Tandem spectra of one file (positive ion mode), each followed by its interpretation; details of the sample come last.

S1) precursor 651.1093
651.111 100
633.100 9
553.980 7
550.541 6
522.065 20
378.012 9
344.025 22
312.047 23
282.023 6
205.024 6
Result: The ion is best explained as C22H27ClF3N2O15+. Eluted at 174 s.
Peak assignments: 651.111 = C22H27ClF3N2O15+ (precursor); 633.100 = C22H25ClF3N2O14+

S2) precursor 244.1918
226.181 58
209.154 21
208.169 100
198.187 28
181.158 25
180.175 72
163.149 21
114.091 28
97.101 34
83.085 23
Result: Composition C13H26NO3+; not identified further. Eluted at 792 s.
Peak assignments: 226.181 = C13H24NO2+; 209.154 = C13H21O2+; 208.169 = C13H22NO+; 198.187 = C12H24NO+; 181.158 = C12H21O+; 180.175 = C12H22N+; 163.149 = C12H19+; 114.091 = C6H12NO+; 97.101 = C7H13+; 83.085 = C6H11+

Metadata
Species: Mus musculus
Acquired on: 6545 Q-TOF LC/MS
Preparation in this study: BALF extracted with chloroform-methanol-water (1:3:1); Agilent 6545 Q-TOF, Poroshell 120 SB-C18 reversed-phase column, positive ESI mode, MS1 threshold 1E4, MS2 1E3.
This injection: treatment: ARDS, sham treatment; extract: chloroform-methanol-water (1:3:1); material: bronchoalveolar lavage fluid; latitude and longitude as deposited: 40.00 N, 83.02 W; health: ARDS
Title: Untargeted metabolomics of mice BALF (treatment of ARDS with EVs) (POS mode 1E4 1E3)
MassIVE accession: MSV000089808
